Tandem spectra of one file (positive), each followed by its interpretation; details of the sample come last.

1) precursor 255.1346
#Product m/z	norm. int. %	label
69.070	7	C5H9+
70.065	8	C4H8N+
72.081	6	C4H10N+
82.065	8	C5H8N+
84.081	42	C5H10N+
89.042	6
95.049	9	C6H7O+
105.034	100	C7H5O+
126.055	5	C6H8NO2+
130.087	5	C6H12NO2+
134.097	21	C9H12N+
160.076	5	C10H10NO+ (loss of C2H9NO3)
177.055	12	C10H9O3+ (loss of C2H10N2O)
177.102	10	C10H13N2O+ (loss of C2H6O3)
189.103	5	C11H13N2O+ (loss of CH6O3)
191.118	6	C11H15N2O+ (loss of CH2O2 + H2O)
192.102	8	C11H14NO2+ (loss of CH5NO2)
194.073	11
209.097	67
209.127	20
237.124	8	C12H17N2O3+ (loss of H2O)
255.134	46	C12H19N2O4+ precursor
Assignment: Likely formula C12H18N2O4 ([M+H]+, ion C12H19N2O4+). Likely class: Carboxylic acids and derivatives. (p = 0.95). Retention time: 3.0 min.

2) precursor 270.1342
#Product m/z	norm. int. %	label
57.070	5	C4H9+
67.054	13	C5H7+
70.065	4	C4H8N+
71.049	1
85.065	19	C5H9O+
95.049	2	C6H7O+
125.047	14	C6H7NO2+•
140.071	42	C7H10NO2+
224.128	27	C12H18NO3+ (loss of CH2O2)
270.133	100	C13H20NO5+ precursor
Assignment: Likely formula C13H19NO5 ([M+H]+, ion C13H20NO5+). (p = 0.93). Retention time: 2.9 min.

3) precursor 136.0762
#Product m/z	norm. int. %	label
91.054	100	C7H7+ (loss of CH3NO)
119.035	3
136.076	25	C8H10NO+ precursor
Assignment: Composition C8H10NO+; not identified further. Likely class: Benzene and substituted derivatives. (p = 1.00). Retention time: 3.0 min.

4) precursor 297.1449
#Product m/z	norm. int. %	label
60.045	3	C2H6NO+
67.054	7	C5H7+
69.070	4	C5H9+
70.065	7	C4H8N+
81.070	4	C6H9+
82.065	4	C5H8N+
84.081	62	C5H10N+
85.065	5	C5H9O+
86.096	6	C5H12N+
110.096	3	C7H12N+
120.081	3	C8H10N+
122.071	4
126.055	25	C6H8NO2+
126.091	4	C7H12NO+
130.087	13	C6H12NO2+
154.086	3	C8H12NO2+
192.100	14
210.113	4	C11H16NO3+ (loss of C3H5NO2)
255.133	5	C12H19N2O4+ (loss of C2H2O)
264.049	3
279.073	14
297.144	100	C14H21N2O5+ precursor
Assignment: Likely formula C14H20N2O5 ([M+H]+, ion C14H21N2O5+). Likely class: Carboxylic acids and derivatives. (p = 0.93). Retention time: 2.9 min.
Ranked candidates for C14H20N2O5 [M+H]+: 10% CC(=O)NC(CCCCn1ccc(=O)c(O)c1C)C(=O)O (in silico); 7% CC(=O)NC(CCCCn1cc(O)c(=O)cc1C)C(=O)O (in silico); 83% not listed

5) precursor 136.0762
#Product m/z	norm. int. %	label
91.054	100	C7H7+ (loss of CH3NO)
136.076	22	C8H10NO+ precursor
Assignment: Composition C8H10NO+; not identified further. Likely class: Benzene and substituted derivatives. (p = 1.00). Retention time: 2.9 min.

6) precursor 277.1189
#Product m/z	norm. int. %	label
72.081	2	C4H10N+
79.054	3	C6H7+
81.045	3	C4H5N2+
82.065	5	C5H8N+
83.060	3	C4H7N2+
84.081	4	C5H10N+
91.054	3	C7H7+
100.076	14	C5H10NO+
103.054	11	C8H7+
107.049	6	C7H7O+
118.065	5	C8H8N+
118.086	12	C5H12NO2+
120.081	3	C8H10N+
131.049	5	C9H7O+
132.080	2
146.060	4	C9H8NO+
168.081	25	C12H10N+
185.107	44	C12H13N2+ (loss of C2H4O4)
188.071	5	C11H10NO2+ (loss of C3H7NO2)
231.113	52	C13H15N2O2+ (loss of CH2O2)
259.108	4	C14H15N2O3+ (loss of H2O)
277.118	100	C14H17N2O4+ precursor
Assignment: Likely formula C14H16N2O4 ([M+H]+, ion C14H17N2O4+). Likely class: Carboxylic acids and derivatives. (p = 0.94). Retention time: 2.9 min.
Ranked candidates for C14H16N2O4 [M+H]+: 9% N#CCCC(NC(Cc1ccccc1)C(=O)O)C(=O)O (in silico); 4% 2-(1-carboxyethylamino)-3-(1H-indol-3-yl)propanoic acid, CC(NC(Cc1c[nH]c2ccccc12)C(=O)O)C(=O)O; 87% not listed

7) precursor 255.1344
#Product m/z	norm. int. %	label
55.055	7	C4H7+
69.070	6	C5H9+
70.065	10	C4H8N+
84.081	63	C5H10N+
95.049	8	C6H7O+
99.044	9	C5H7O2+
105.034	100	C7H5O+
130.086	7	C6H12NO2+
134.096	75	C9H12N+
146.096	8	C10H12N+
148.112	10	C10H14N+
173.107	7	C11H13N2+ (loss of CH6O4)
175.124	7	C11H15N2+ (loss of CH4O4)
177.055	12	C10H9O3+ (loss of C2H10N2O)
191.118	13	C11H15N2O+ (loss of CH2O2 + H2O)
192.102	20	C11H14NO2+ (loss of CH5NO2)
194.072	8
197.129	11	C10H17N2O2+ (loss of C2H2O2)
209.097	76
209.128	28	C11H17N2O2+ (loss of CH2O2)
237.123	11	C12H17N2O3+ (loss of H2O)
255.134	65	C12H19N2O4+ precursor
Assignment: Likely formula C12H18N2O4 ([M+H]+, ion C12H19N2O4+). Likely class: Carboxylic acids and derivatives. (p = 0.98). Retention time: 2.9 min.

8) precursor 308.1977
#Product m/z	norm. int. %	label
60.045	6	C2H6NO+
67.054	6	C5H7+
70.065	3	C4H8N+
74.024	3
84.081	67	C5H10N+
85.065	5	C5H9O+
86.097	5	C5H12N+
102.091	4	C5H12NO+
113.060	2
126.092	8	C7H12NO+
130.086	18	C6H12NO2+
137.107	32	C8H13N2+
162.055	4	C9H8NO2+
172.097	3	C8H14NO3+
221.164	5	C13H21N2O+ (loss of C3H5NO2)
264.207	5	C15H26N3O+ (loss of CO2)
266.187	3
308.197	100	C16H26N3O3+ precursor
Assignment: Composition C16H26N3O3+; not identified further. Likely class: Carboxylic acids and derivatives. (p = 1.00). Retention time: 2.9 min.
Ranked candidates for C16H25N3O3 [M+H]+: 9% CC(=O)NC(CCCCn1c(C)nc2c1CCCC2)C(=O)O (in silico); 4% CC(=O)NC(CCCCn1ccnc1C1CCCC1)C(=O)O (in silico); 87% not listed

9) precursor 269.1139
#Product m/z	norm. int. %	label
70.065	44	C4H8N+
81.070	13	C6H9+
82.065	37	C5H8N+
84.081	100	C5H10N+
93.070	9	C7H9+
95.086	13	C7H11+
98.060	11	C5H8NO+
105.070	8	C8H9+
110.097	27	C7H12N+
126.055	13	C6H8NO2+
126.092	16	C7H12NO+
128.071	13	C6H10NO2+
136.076	72	C8H10NO+
148.076	12	C9H10NO+
163.087	25	C9H11N2O+
164.107	11	C10H14NO+
181.097	66	C9H13N2O2+ (loss of C3H4O3)
209.128	11
223.108	13	C11H15N2O3+ (loss of CH2O2)
227.102	26	C10H15N2O4+ (loss of C2H2O)
251.103	18	C12H15N2O4+ (loss of H2O)
269.116	15	C12H17N2O5+ precursor
Assignment: Likely formula C12H16N2O5 ([M+H]+, ion C12H17N2O5+). (p = 0.75). Retention time: 3.0 min.

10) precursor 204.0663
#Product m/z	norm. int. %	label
86.096	7
95.086	3
103.054	6	C8H7+
126.055	5
130.065	17	C9H8N+ (loss of C2H2O3)
158.060	20	C10H8NO+ (loss of CH2O2)
158.117	3
168.103	3
176.071	100	C10H10NO2+ (loss of CO)
186.112	5
187.098	4
204.065	54	C11H10NO3+ precursor
Assignment: Likely formula C11H9NO3 ([M+H]+, ion C11H10NO3+). Likely class: Quinolines and derivatives. (p = 0.98). Retention time: 2.9 min.

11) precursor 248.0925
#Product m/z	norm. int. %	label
70.065	5	C4H8N+
86.096	7
91.054	3
95.049	13	C6H7O+
98.984	5
107.049	6	C7H7O+
119.049	16	C8H7O+
123.044	35	C7H7O2+
146.060	8	C9H8NO+
147.044	10	C9H7O2+
159.068	4
165.054	16	C9H9O3+ (loss of C4H5NO)
200.071	7	C12H10NO2+ (loss of CH4O2)
202.086	100	C12H12NO2+ (loss of CH2O2)
202.108	6
Assignment: Likely formula C13H13NO4 ([M+H]+, ion C13H14NO4+). (p = 0.93). Retention time: 3.0 min.
Ranked candidates for C13H13NO4 [M+H]+: 30% 2-(but-2-ynoylamino)-3-(4-hydroxyphenyl)propanoic acid, CC#CC(=O)NC(Cc1ccc(O)cc1)C(=O)O; 70% not listed

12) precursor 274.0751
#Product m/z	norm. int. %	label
70.065	4
72.081	4	C4H10N+
84.081	14	C5H10N+
86.096	4	C5H12N+
91.054	6	C7H7+
93.070	6	C7H9+
103.054	4	C8H7+
107.049	11	C7H7O+
108.011	6	C2H6NO2S+
110.060	3
121.028	8	C7H5O2+
121.065	100	C8H9O+
126.022	36	C2H8NO3S+
128.107	8	C7H14NO+
130.087	3
149.060	25	C9H9O2+
157.044	4
Assignment: Likely formula C11H15NO5S ([M+H]+, ion C11H16NO5S+). (p = 0.99). Retention time: 2.9 min.
Ranked candidates for C11H15NO5S [M+H]+: 19% O=C(CCc1cccc(O)c1)NCCS(=O)(=O)O (in silico); 81% not listed

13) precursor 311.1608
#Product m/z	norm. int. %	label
60.045	4	C2H6NO+
67.054	5	C5H7+
69.070	4	C5H9+
72.045	2	C3H6NO+
74.024	2	C2H4NO2+
84.081	50	C5H10N+
85.065	5	C5H9O+
86.097	9	C5H12N+
110.096	3	C7H12N+
125.047	9	C6H7NO2+•
126.092	5	C7H12NO+
128.107	2	C7H14NO+
130.086	12	C6H12NO2+
140.071	33	C7H10NO2+
154.086	3	C8H12NO2+
224.128	3	C12H18NO3+ (loss of C3H5NO2)
269.149	4	C13H21N2O4+ (loss of C2H2O)
311.160	100	C15H23N2O5+ precursor
Assignment: Likely formula C15H22N2O5 ([M+H]+, ion C15H23N2O5+). Likely class: Carboxylic acids and derivatives. (p = 0.98). Retention time: 3.0 min.
Ranked candidates for C15H22N2O5 [M+H]+: 7% COc1cn(CCCCC(NC(C)=O)C(=O)O)c(C)cc1=O (in silico); 3% CCc1c(O)c(=O)ccn1CCCCC(NC(C)=O)C(=O)O (in silico); 90% not listed

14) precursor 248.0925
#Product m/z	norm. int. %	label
70.065	3
72.081	3
86.097	4
91.054	5	C7H7+
95.049	12	C6H7O+
98.985	6
107.049	5	C7H7O+
119.049	17	C8H7O+
123.044	37	C7H7O2+
146.060	8	C9H8NO+
147.044	8	C9H7O2+
165.055	13	C9H9O3+ (loss of C4H5NO)
200.071	10	C12H10NO2+ (loss of CH4O2)
202.086	100	C12H12NO2+ (loss of CH2O2)
220.097	3
Assignment: Likely formula C13H13NO4 ([M+H]+, ion C13H14NO4+). Likely class: Carboxylic acids and derivatives. (p = 0.93). Retention time: 2.9 min.
Ranked candidates for C13H13NO4 [M+H]+: 30% 2-(but-2-ynoylamino)-3-(4-hydroxyphenyl)propanoic acid, CC#CC(=O)NC(Cc1ccc(O)cc1)C(=O)O; 70% not listed

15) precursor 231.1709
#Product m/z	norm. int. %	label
57.070	11	C4H9+
70.065	100	C4H8N+
71.049	6	C4H7O+
72.081	27	C4H10N+
84.081	35	C5H10N+
85.065	8	C5H9O+
86.096	31	C5H12N+
111.055	4	C5H7N2O+
112.076	38	C6H10NO+
114.037	20
116.071	5	C5H10NO2+
126.091	29	C7H12NO+
129.102	5	C6H13N2O+
130.086	26	C6H12NO2+
154.123	17	C9H16NO+ (loss of C2H7NO2)
171.148	5
185.075	5
190.050	7
213.070	13
214.145	9	C11H20NO3+ (loss of NH3)
229.263	4
231.170	55	C11H23N2O3+ precursor
Assignment: Composition C11H23N2O3+; not identified further. (p = 0.98). Retention time: 2.9 min.

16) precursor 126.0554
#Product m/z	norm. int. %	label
55.055	4	C4H7+ (loss of C2HNO2)
56.050	3	C3H6N+ (loss of C3H2O2)
70.065	7	C4H8N+ (loss of C2O2)
80.049	20	C5H6N+ (loss of CH2O2)
81.034	8	C5H5O+ (loss of CH3NO)
82.065	3	C5H8N+ (loss of CO2)
84.045	5	C4H6NO+ (loss of C2H2O)
84.081	11
84.960	10
96.044	3
98.060	9	C5H8NO+ (loss of CO)
108.012	4
108.045	67	C6H6NO+ (loss of H2O)
109.029	6	C6H5O2+ (loss of NH3)
111.031	2
126.055	100	C6H8NO2+ precursor
Assignment: Composition C6H8NO2+; not identified further. Possibly formed in the source. (p = 1.00). Retention time: 2.9 min.

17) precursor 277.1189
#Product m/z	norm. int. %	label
79.054	3	C6H7+
81.045	3	C4H5N2+
82.065	4	C5H8N+
83.060	3	C4H7N2+
84.081	3	C5H10N+
91.054	3	C7H7+
100.076	5	C5H10NO+
103.054	10	C8H7+
107.049	10	C7H7O+
118.065	6	C8H8N+
118.086	4	C5H12NO2+
120.081	4	C8H10N+
131.049	4	C9H7O+
132.081	3	C9H10N+
146.060	4	C9H8NO+
168.081	26	C12H10N+
185.107	47	C12H13N2+ (loss of C2H4O4)
188.071	6	C11H10NO2+ (loss of C3H7NO2)
206.118	6	C12H16NO2+ (loss of C2HNO2)
218.105	3
231.113	61	C13H15N2O2+ (loss of CH2O2)
277.118	100	C14H17N2O4+ precursor
Assignment: Likely formula C14H16N2O4 ([M+H]+, ion C14H17N2O4+). Likely class: Carboxylic acids and derivatives. (p = 0.95). Retention time: 3.0 min.
Ranked candidates for C14H16N2O4 [M+H]+: 9% N#CCCC(NC(Cc1ccccc1)C(=O)O)C(=O)O (in silico); 4% 2-(1-carboxyethylamino)-3-(1H-indol-3-yl)propanoic acid, CC(NC(Cc1c[nH]c2ccccc12)C(=O)O)C(=O)O; 87% not listed

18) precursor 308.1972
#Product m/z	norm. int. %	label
60.045	5	C2H6NO+
67.054	6	C5H7+
69.070	3	C5H9+
70.065	5	C4H8N+
74.024	2
84.081	74	C5H10N+
85.065	9	C5H9O+
86.060	8	C4H8NO+
86.096	7	C5H12N+
126.092	8	C7H12NO+
130.086	20	C6H12NO2+
137.108	26	C8H13N2+
154.087	4	C8H12NO2+
165.103	4	C9H13N2O+
172.097	4	C8H14NO3+
221.166	4	C13H21N2O+ (loss of C3H5NO2)
264.207	3	C15H26N3O+ (loss of CO2)
266.186	4	C14H24N3O2+ (loss of C2H2O)
290.150	3
308.197	100	C16H26N3O3+ precursor
Assignment: Composition C16H26N3O3+; not identified further. Likely class: Carboxylic acids and derivatives. (p = 1.00). Retention time: 3.0 min.
Ranked candidates for C16H25N3O3 [M+H]+: 9% CC(=O)NC(CCCCn1c(C)nc2c1CCCC2)C(=O)O (in silico); 4% CC(=O)NC(CCCCn1ccnc1C1CCCC1)C(=O)O (in silico); 87% not listed

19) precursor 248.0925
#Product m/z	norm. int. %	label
70.065	5	C4H8N+
86.097	8
87.100	3
91.054	4	C7H7+
95.049	9	C6H7O+
98.984	5
107.049	5	C7H7O+
119.049	16	C8H7O+
123.044	33	C7H7O2+
146.060	7	C9H8NO+
147.044	9	C9H7O2+
158.060	4	C10H8NO+ (loss of C3H6O3)
165.055	14	C9H9O3+ (loss of C4H5NO)
200.071	6	C12H10NO2+ (loss of CH4O2)
202.086	100	C12H12NO2+ (loss of CH2O2)
202.126	4
248.091	4	C13H14NO4+ precursor
Assignment: Likely formula C13H13NO4 ([M+H]+, ion C13H14NO4+). Likely class: Carboxylic acids and derivatives. (p = 0.92). Retention time: 3.0 min.
Ranked candidates for C13H13NO4 [M+H]+: 30% 2-(but-2-ynoylamino)-3-(4-hydroxyphenyl)propanoic acid, CC#CC(=O)NC(Cc1ccc(O)cc1)C(=O)O; 70% not listed

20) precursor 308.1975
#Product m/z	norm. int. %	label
60.045	5	C2H6NO+
67.054	8	C5H7+
70.065	3
74.024	3	C2H4NO2+
84.081	73	C5H10N+
85.065	8	C5H9O+
86.096	4	C5H12N+
102.091	3
126.091	11	C7H12NO+
130.086	22	C6H12NO2+
137.107	23	C8H13N2+
172.097	4	C8H14NO3+
266.186	3
308.197	100	C16H26N3O3+ precursor
Assignment: Composition C16H26N3O3+; not identified further. Likely class: Carboxylic acids and derivatives. (p = 1.00). Retention time: 3.0 min.
Ranked candidates for C16H25N3O3 [M+H]+: 9% CC(=O)NC(CCCCn1c(C)nc2c1CCCC2)C(=O)O (in silico); 4% CC(=O)NC(CCCCn1ccnc1C1CCCC1)C(=O)O (in silico); 87% not listed

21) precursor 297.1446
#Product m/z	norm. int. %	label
57.070	4	C4H9+
67.054	6	C5H7+
69.070	5	C5H9+
70.065	11	C4H8N+
84.081	60	C5H10N+
85.065	5	C5H9O+
86.096	8	C5H12N+
96.044	4	C5H6NO+
110.096	4	C7H12N+
122.072	8
126.055	27	C6H8NO2+
126.091	5	C7H12NO+
130.086	13	C6H12NO2+
154.086	4	C8H12NO2+
164.070	4	C9H10NO2+
191.118	3	C11H15N2O+
192.099	10
192.114	6
210.112	4	C11H16NO3+ (loss of C3H5NO2)
255.133	5	C12H19N2O4+ (loss of C2H2O)
279.074	12
297.144	100	C14H21N2O5+ precursor
Assignment: Likely formula C14H20N2O5 ([M+H]+, ion C14H21N2O5+). Likely class: Carboxylic acids and derivatives. (p = 0.91). Retention time: 3.0 min.
Ranked candidates for C14H20N2O5 [M+H]+: 10% CC(=O)NC(CCCCn1ccc(=O)c(O)c1C)C(=O)O (in silico); 7% CC(=O)NC(CCCCn1cc(O)c(=O)cc1C)C(=O)O (in silico); 83% not listed

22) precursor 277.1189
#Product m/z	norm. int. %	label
68.050	2
79.054	3	C6H7+
81.045	3	C4H5N2+
82.065	2	C5H8N+
83.060	3	C4H7N2+
91.054	2
103.054	10	C8H7+
107.049	6	C7H7O+
118.065	9	C8H8N+
120.081	4	C8H10N+
131.049	6	C9H7O+
132.081	3	C9H10N+
144.081	3	C10H10N+
146.060	8	C9H8NO+
167.073	2
168.081	30	C12H10N+
185.108	49	C12H13N2+ (loss of C2H4O4)
188.071	8	C11H10NO2+ (loss of C3H7NO2)
206.118	2
231.113	58	C13H15N2O2+ (loss of CH2O2)
259.108	2
277.118	100	C14H17N2O4+ precursor
Assignment: Likely formula C14H16N2O4 ([M+H]+, ion C14H17N2O4+). Likely class: Carboxylic acids and derivatives. (p = 0.95). Retention time: 3.0 min.
Ranked candidates for C14H16N2O4 [M+H]+: 9% N#CCCC(NC(Cc1ccccc1)C(=O)O)C(=O)O (in silico); 4% 2-(1-carboxyethylamino)-3-(1H-indol-3-yl)propanoic acid, CC(NC(Cc1c[nH]c2ccccc12)C(=O)O)C(=O)O; 87% not listed

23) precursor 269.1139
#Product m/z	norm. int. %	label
67.054	10	C5H7+
70.065	43	C4H8N+
72.081	17	C4H10N+
81.070	10	C6H9+
82.065	42	C5H8N+
84.081	100	C5H10N+
86.096	12	C5H12N+
93.070	11	C7H9+
98.060	13	C5H8NO+
110.097	15	C7H12N+
126.055	13	C6H8NO2+
126.092	23	C7H12NO+
128.071	10	C6H10NO2+
136.076	54	C8H10NO+
163.087	23	C9H11N2O+
164.119	14	C11H16O+•
181.097	39	C9H13N2O2+ (loss of C3H4O3)
209.128	12
223.108	13	C11H15N2O3+ (loss of CH2O2)
227.103	22	C10H15N2O4+ (loss of C2H2O)
251.103	11	C12H15N2O4+ (loss of H2O)
269.115	16	C12H17N2O5+ precursor
Assignment: Likely formula C12H16N2O5 ([M+H]+, ion C12H17N2O5+). (p = 0.74). Retention time: 2.9 min.

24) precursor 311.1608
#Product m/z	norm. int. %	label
60.045	4	C2H6NO+
67.054	5	C5H7+
69.070	3	C5H9+
72.045	3	C3H6NO+
74.024	2	C2H4NO2+
84.081	50	C5H10N+
85.065	5	C5H9O+
86.096	9	C5H12N+
102.091	2
110.097	3	C7H12N+
125.047	9	C6H7NO2+•
126.091	5	C7H12NO+
128.107	2
130.086	12	C6H12NO2+
140.071	33	C7H10NO2+
154.086	3	C8H12NO2+
172.097	2
224.128	3	C12H18NO3+ (loss of C3H5NO2)
269.149	4	C13H21N2O4+ (loss of C2H2O)
311.160	100	C15H23N2O5+ precursor
Assignment: Likely formula C15H22N2O5 ([M+H]+, ion C15H23N2O5+). Likely class: Carboxylic acids and derivatives. (p = 0.98). Retention time: 3.0 min.
Ranked candidates for C15H22N2O5 [M+H]+: 7% COc1cn(CCCCC(NC(C)=O)C(=O)O)c(C)cc1=O (in silico); 3% CCc1c(O)c(=O)ccn1CCCCC(NC(C)=O)C(=O)O (in silico); 90% not listed

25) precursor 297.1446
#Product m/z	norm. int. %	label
60.045	5	C2H6NO+
67.054	6	C5H7+
69.070	4	C5H9+
70.065	7	C4H8N+
81.045	7	C4H5N2+
84.081	64	C5H10N+
86.096	8	C5H12N+
96.044	4	C5H6NO+
100.076	6	C5H10NO+
122.071	23
123.079	4
126.055	25	C6H8NO2+
130.086	12	C6H12NO2+
136.062	5
154.086	4	C8H12NO2+
183.132	4
191.117	5	C11H15N2O+
192.100	9
210.112	4	C11H16NO3+ (loss of C3H5NO2)
251.140	5	C13H19N2O3+ (loss of CH2O2)
279.073	18
297.144	100	C14H21N2O5+ precursor
Assignment: Likely formula C14H20N2O5 ([M+H]+, ion C14H21N2O5+). Likely class: Carboxylic acids and derivatives. (p = 0.90). Retention time: 3.0 min.
Ranked candidates for C14H20N2O5 [M+H]+: 10% CC(=O)NC(CCCCn1ccc(=O)c(O)c1C)C(=O)O (in silico); 7% CC(=O)NC(CCCCn1cc(O)c(=O)cc1C)C(=O)O (in silico); 83% not listed

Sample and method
Species: Mus musculus
Mass spectrometer: Q Exactive
This injection: method: Q Exactive; strain: C57BL/6J; material: feces
Study: Hyperglycemic Gut Antibiotic Resilience
